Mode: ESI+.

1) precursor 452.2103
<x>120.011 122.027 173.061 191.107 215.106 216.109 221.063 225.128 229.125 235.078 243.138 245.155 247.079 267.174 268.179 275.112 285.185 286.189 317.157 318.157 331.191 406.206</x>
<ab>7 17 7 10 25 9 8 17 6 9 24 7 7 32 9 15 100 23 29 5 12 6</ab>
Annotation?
Peaks explained: 317.157 C19H25O2S+, 285.185 C19H25O2+, 225.128 C16H17O+, 122.027 C3H8NO2S+. Likely formula C23H33NO6S ([M+H]+, ion C23H34NO6S+). Likely class: Prenol lipids. Elutes at 288 s.

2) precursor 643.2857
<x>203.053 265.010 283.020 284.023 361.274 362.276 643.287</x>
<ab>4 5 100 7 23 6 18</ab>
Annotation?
Assigned ions: 283.020 C6H13NaO9P+, 265.010 C6H11NaO8P+, 203.053 C6H12NaO6+. Lipid LPI 20:4 (C29H49O12P, [M+Na]+); chains and positions are not fixed. Elutes at 387 s.

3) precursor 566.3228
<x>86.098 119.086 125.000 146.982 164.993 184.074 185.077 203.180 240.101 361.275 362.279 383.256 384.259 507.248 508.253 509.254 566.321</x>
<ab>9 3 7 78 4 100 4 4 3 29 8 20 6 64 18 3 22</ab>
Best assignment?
Fragment formulas: 203.180 C15H23+, 146.982 C2H5NaO4P+, 86.098 C5H12N+. The ion is C28H50NNaO7P+. Likely class: Glycerophospholipids. Elutes at 404 s.

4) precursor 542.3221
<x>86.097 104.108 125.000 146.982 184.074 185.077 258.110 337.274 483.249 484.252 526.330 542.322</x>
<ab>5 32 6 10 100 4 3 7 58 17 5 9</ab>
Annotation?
Peaks explained: 146.982 C2H5NaO4P+, 104.108 C5H14NO+, 86.097 C5H12N+. The ion is C26H50NNaO7P+. Likely class: Glycerophospholipids. Elutes at 408 s.

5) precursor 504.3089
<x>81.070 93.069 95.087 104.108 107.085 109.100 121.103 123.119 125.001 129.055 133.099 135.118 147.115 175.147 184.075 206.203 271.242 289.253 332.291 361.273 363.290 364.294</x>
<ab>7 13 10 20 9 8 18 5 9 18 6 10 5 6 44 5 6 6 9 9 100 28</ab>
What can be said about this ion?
Assigned ions: 363.290 C23H39O3+, 184.075 C5H15NO4P+, 104.108 C5H14NO+. The ion is C25H47NO7P+. Likely class: Glycerophospholipids. Elutes at 416 s.

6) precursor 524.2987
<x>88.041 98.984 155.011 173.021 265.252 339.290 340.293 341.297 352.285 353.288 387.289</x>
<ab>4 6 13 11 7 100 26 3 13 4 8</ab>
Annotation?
Main product ions: 339.290 C21H39O3+, 155.011 C3H8O5P+. The ion is C24H47NO9P+. Likely class: Glycerophospholipids. Elutes at 419 s.

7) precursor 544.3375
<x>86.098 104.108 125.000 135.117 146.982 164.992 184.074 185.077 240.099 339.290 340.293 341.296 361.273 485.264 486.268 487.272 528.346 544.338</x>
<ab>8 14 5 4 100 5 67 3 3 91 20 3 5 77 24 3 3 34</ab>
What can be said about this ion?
Assigned ions: 485.264 C23H43NaO7P+, 146.982 C2H5NaO4P+. The ion is C26H52NNaO7P+. Likely class: Glycerophospholipids. Elutes at 424 s.

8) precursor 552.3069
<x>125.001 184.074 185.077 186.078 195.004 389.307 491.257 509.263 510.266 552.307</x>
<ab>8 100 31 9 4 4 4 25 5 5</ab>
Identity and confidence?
The ion is C27H48NNaO7P+. Likely class: Glycerophospholipids. Another ion of the same compound would help confirm this. Elutes at 434 s.

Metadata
Source given for the study: food metagenome
MS platform: maXis
Preparation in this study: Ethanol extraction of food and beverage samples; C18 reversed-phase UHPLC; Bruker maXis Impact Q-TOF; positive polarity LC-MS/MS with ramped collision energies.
Material: food and beverage
Extract: ethanol
Method: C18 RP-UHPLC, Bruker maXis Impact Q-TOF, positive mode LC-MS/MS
Title: Global Foodomics dataset 3500
Keywords: food
